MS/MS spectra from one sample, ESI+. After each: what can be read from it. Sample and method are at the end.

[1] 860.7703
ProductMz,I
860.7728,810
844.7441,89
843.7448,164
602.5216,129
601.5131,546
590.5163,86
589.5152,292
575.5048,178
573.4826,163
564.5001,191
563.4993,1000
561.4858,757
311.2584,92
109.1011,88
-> Level 3: TG 51:3 | C54H98O6 | [M+NH4]+. Sum composition; the individual chains are not resolved. Retention time: 5980 s.
Fragment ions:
  109.1011: C8H13+
  311.2584: C19H35O3+
  561.4858: C36H65O4+
  575.5048: C37H67O4+
  589.5152: C38H69O4+
  843.7448: C54H99O6+ loss of NH3
  860.7728: C54H102NO6+ precursor

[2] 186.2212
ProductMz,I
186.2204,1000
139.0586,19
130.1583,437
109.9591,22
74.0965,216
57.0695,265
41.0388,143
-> The ion is C12H28N+. Estimated probability 1.00. Retention time: 5942 s.
Fragment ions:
  41.0388: C3H5+ loss of C9H23N
  57.0695: C4H9+ loss of C8H19N
  74.0965: C4H12N+ loss of C8H16
  130.1583: C8H20N+ loss of C4H8
  186.2204: C12H28N+ precursor

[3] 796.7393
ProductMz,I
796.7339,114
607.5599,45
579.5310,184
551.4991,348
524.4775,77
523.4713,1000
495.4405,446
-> triacylglycerol; TG 46:0; C49H94O6; [M+NH4]+. Retention time: 5937 s.
Fragment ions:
  495.4405: C31H59O4+
  523.4713: C33H63O4+
  579.5310: C37H71O4+
  796.7339: C49H98NO6+ precursor

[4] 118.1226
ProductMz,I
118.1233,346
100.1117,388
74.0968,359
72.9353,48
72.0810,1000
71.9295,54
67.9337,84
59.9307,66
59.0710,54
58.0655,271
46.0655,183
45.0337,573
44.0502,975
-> N,N-Diethylethanolamine, C6H15NO, [M+H]+, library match (level 2). SMILES CCN(CC)CCO. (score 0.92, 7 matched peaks). Retention time: 5960 s.
Fragment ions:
  44.0502: C2H6N+ loss of C4H10O
  45.0337: C2H5O+ loss of C4H11N
  46.0655: C2H8N+ loss of C4H8O
  58.0655: C3H8N+ loss of C3H8O
  72.0810: C4H10N+ loss of C2H6O
  74.0968: C4H12N+ loss of C2H4O
  100.1117: C6H14N+ loss of H2O
  118.1233: C6H16NO+ precursor

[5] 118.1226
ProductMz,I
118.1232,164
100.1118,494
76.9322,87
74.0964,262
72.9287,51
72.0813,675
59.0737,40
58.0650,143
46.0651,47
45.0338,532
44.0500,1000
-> Level 2: N,N-Diethylethanolamine | C6H15NO | [M+H]+ | CCN(CC)CCO. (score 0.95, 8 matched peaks). Retention time: 5992 s.
Fragment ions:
  44.0500: C2H6N+ loss of C4H10O
  45.0338: C2H5O+ loss of C4H11N
  46.0651: C2H8N+ loss of C4H8O
  58.0650: C3H8N+ loss of C3H8O
  72.0813: C4H10N+ loss of C2H6O
  74.0964: C4H12N+ loss of C2H4O
  100.1118: C6H14N+ loss of H2O
  118.1232: C6H16NO+ precursor

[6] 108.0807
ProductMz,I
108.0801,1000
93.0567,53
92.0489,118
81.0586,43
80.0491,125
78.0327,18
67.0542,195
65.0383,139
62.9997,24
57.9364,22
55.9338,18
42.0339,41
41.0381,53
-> C7H9N, [M+H]+: 2,6-Dimethylpyridine or an isomer (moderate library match). Cc1cccc(C)n1. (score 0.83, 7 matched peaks). Retention time: 5929 s.
Fragment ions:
  41.0381: C3H5+ loss of C4H5N
  42.0339: C2H4N+ loss of C5H6
  65.0383: C5H5+ loss of C2H5N
  67.0542: C5H7+ loss of C2H3N
  80.0491: C5H6N+ loss of C2H4
  92.0489: C6H6N+ loss of CH4
  93.0567: C6H7N+•
  108.0801: C7H10N+ precursor

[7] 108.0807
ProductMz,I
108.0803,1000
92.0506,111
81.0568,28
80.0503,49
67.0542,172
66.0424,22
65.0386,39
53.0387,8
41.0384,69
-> The ion is C7H10N+. Likely class: Pyridines and derivatives. Estimated probability 1.00. Retention time: 5963 s.
Fragment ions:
  41.0384: C3H5+ loss of C4H5N
  53.0387: C4H5+ loss of C3H5N
  65.0386: C5H5+ loss of C2H5N
  67.0542: C5H7+ loss of C2H3N
  108.0803: C7H10N+ precursor

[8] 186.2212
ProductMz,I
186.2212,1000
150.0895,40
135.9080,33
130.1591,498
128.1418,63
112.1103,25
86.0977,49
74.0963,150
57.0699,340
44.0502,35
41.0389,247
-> The ion is C12H28N+. Likely class: Organonitrogen compounds. Estimated probability 1.00. Retention time: 5974 s.
Fragment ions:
  41.0389: C3H5+ loss of C9H23N
  44.0502: C2H6N+ loss of C10H22
  57.0699: C4H9+ loss of C8H19N
  74.0963: C4H12N+ loss of C8H16
  130.1591: C8H20N+ loss of C4H8
  186.2212: C12H28N+ precursor

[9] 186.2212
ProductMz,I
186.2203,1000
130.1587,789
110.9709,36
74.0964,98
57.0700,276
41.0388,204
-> The ion is C12H28N+. Likely class: Organonitrogen compounds. Estimated probability 1.00. Retention time: 5941 s.
Fragment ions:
  41.0388: C3H5+ loss of C9H23N
  57.0700: C4H9+ loss of C8H19N
  74.0964: C4H12N+ loss of C8H16
  130.1587: C8H20N+ loss of C4H8
  186.2203: C12H28N+ precursor

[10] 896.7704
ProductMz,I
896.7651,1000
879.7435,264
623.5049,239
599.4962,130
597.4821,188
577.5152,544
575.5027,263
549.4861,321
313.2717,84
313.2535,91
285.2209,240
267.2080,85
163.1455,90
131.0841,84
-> Lipid: TG 54:6 (C57H98O6, [M+NH4]+). Retention time: 5962 s.
Fragment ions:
  285.2209: C20H29O+
  313.2717: C19H37O3+
  549.4861: C35H65O4+
  575.5027: C37H67O4+
  577.5152: C37H69O4+
  623.5049: C41H67O4+
  879.7435: C57H99O6+ loss of NH3
  896.7651: C57H102NO6+ precursor

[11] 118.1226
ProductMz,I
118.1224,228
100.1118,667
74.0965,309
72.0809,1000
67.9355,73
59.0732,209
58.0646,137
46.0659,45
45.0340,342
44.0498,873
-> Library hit: N,N-Diethylethanolamine; C6H15NO; [M+H]+; CCN(CC)CCO. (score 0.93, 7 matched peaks). Retention time: 5993 s.
Fragment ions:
  44.0498: C2H6N+ loss of C4H10O
  45.0340: C2H5O+ loss of C4H11N
  46.0659: C2H8N+ loss of C4H8O
  58.0646: C3H8N+ loss of C3H8O
  72.0809: C4H10N+ loss of C2H6O
  74.0965: C4H12N+ loss of C2H4O
  100.1118: C6H14N+ loss of H2O
  118.1224: C6H16NO+ precursor

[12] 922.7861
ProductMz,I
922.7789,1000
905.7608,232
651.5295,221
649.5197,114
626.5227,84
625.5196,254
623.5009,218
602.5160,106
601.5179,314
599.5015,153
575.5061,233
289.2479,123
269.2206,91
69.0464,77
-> The ion is C59H104NO6+. Estimated probability 1.00. Retention time: 5987 s.
Fragment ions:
  575.5061: C40H65NO+•
  599.5015: C39H67O4+
  601.5179: C39H69O4+
  623.5009: C41H67O4+
  625.5196: C41H69O4+
  649.5197: C43H69O4+
  905.7608: C59H101O6+ loss of NH3
  922.7789: C59H104NO6+ precursor

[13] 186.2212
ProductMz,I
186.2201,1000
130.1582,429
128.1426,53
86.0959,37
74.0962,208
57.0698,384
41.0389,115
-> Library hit: Tributylamine; C12H27N; [M+H]+; CCCCN(CCCC)CCCC. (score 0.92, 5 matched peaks). Retention time: 5976 s.
Fragment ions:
  57.0698: C4H9+ (piece *CCCC)
  74.0962: C4H12N+ loss of C8H16
  86.0959: C5H12N+ loss of C7H16
  128.1426: C8H18N+ (piece *N(CCCC)CCCC)
  130.1582: C8H20N+ (piece *N(CCCC)CCCC)
  186.2201: C12H28N+ precursor

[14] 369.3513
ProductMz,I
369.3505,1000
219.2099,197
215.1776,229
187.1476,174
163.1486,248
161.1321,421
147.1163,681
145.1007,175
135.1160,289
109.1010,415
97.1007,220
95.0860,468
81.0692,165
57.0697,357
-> Precursor ion composition C27H45+; no structure assigned. Retention time: 6001 s.
Fragment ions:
  57.0697: C4H9+
  81.0692: C6H9+
  95.0860: C7H11+
  97.1007: C7H13+
  109.1010: C8H13+
  135.1160: C10H15+
  145.1007: C11H13+
  147.1163: C11H15+
  161.1321: C12H17+
  163.1486: C12H19+
  187.1476: C14H19+ loss of C13H26
  219.2099: C16H27+ loss of C11H18
  369.3505: C27H45+ precursor

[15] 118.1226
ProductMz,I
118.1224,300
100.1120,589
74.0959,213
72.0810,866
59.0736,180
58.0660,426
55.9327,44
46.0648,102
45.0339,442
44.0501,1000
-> N,N-Diethylethanolamine, C6H15NO, [M+H]+, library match (level 2). SMILES CCN(CC)CCO. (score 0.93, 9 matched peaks). Retention time: 5959 s.
Fragment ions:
  44.0501: C2H6N+ loss of C4H10O
  45.0339: C2H5O+ loss of C4H11N
  46.0648: C2H8N+ loss of C4H8O
  58.0660: C3H8N+ loss of C3H8O
  72.0810: C4H10N+ loss of C2H6O
  74.0959: C4H12N+ loss of C2H4O
  100.1120: C6H14N+ loss of H2O
  118.1224: C6H16NO+ precursor

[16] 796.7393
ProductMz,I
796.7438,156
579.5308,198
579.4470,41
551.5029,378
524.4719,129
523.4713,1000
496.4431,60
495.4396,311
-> Lipid: TG 46:0 (C49H94O6, [M+NH4]+). Retention time: 5933 s.
Fragment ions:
  495.4396: C31H59O4+
  523.4713: C33H63O4+
  551.5029: C35H67O4+
  579.5308: C37H71O4+
  796.7438: C49H98NO6+ precursor

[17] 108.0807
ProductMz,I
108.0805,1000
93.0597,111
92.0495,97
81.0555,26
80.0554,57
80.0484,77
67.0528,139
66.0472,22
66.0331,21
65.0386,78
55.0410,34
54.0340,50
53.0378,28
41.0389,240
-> The ion is C7H10N+. Estimated probability 1.00. Retention time: 5931 s.
Fragment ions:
  41.0389: C3H5+ loss of C4H5N
  53.0378: C4H5+ loss of C3H5N
  54.0340: C3H4N+ loss of C4H6
  65.0386: C5H5+ loss of C2H5N
  66.0331: C4H4N+ loss of C3H6
  80.0484: C5H6N+ loss of C2H4
  92.0495: C6H6N+ loss of CH4
  108.0805: C7H10N+ precursor

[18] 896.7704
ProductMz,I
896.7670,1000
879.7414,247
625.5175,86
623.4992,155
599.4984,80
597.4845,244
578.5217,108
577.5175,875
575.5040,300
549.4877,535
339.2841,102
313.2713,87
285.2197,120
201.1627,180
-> Lipid: TG 54:6 (C57H98O6, [M+NH4]+). Retention time: 5961 s.
Fragment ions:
  201.1627: C15H21+
  285.2197: C20H29O+
  549.4877: C35H65O4+
  575.5040: C37H67O4+
  577.5175: C37H69O4+
  597.4845: C39H65O4+
  623.4992: C41H67O4+
  625.5175: C41H69O4+
  879.7414: C57H99O6+ loss of NH3
  896.7670: C57H102NO6+ precursor

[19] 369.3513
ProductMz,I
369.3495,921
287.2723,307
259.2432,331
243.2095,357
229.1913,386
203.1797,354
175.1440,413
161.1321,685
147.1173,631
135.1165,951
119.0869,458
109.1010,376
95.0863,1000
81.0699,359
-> The ion is C27H45+. Estimated probability 1.00. Retention time: 5927 s.
Fragment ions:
  81.0699: C6H9+
  95.0863: C7H11+
  109.1010: C8H13+
  135.1165: C10H15+
  147.1173: C11H15+
  161.1321: C12H17+
  203.1797: C15H23+ loss of C12H22
  243.2095: C18H27+ loss of C9H18
  287.2723: C21H35+ loss of C6H10
  369.3495: C27H45+ precursor
Candidates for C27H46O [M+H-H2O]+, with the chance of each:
  Cholesterol, CC(C)CCCC(C)C1CCC2C3CC=C4CC(O)CCC4(C)C3CCC12C: 0.23
  5alpha-cholest-7-en-3beta-ol, CC(C)CCCC(C)C1CCC2C3=CCC4CC(O)CCC4(C)C3CCC21C: 0.12
  CC(C)CCCC(C)C1CCC2C3C(CCC12C)C1(C)CCC(O)CC12CC32: 0.04
  none of these: 0.61

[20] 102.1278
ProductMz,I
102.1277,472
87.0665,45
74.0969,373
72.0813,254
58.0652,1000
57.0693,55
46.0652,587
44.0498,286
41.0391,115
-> The ion is C6H16N+. Estimated probability 1.00. Retention time: 5973 s.
Fragment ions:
  41.0391: C3H5+ loss of C3H11N
  44.0498: C2H6N+ loss of C4H10
  46.0652: C2H8N+ loss of C4H8
  57.0693: C4H9+ loss of C2H7N
  58.0652: C3H8N+ loss of C3H8
  72.0813: C4H10N+ loss of C2H6
  74.0969: C4H12N+ loss of C2H4
  102.1277: C6H16N+ precursor

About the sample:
Species: Homo sapiens
Instrument: 6545 Q-TOF LC/MS
Study: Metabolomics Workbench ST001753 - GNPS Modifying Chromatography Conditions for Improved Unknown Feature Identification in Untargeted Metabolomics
Tags: GNPS
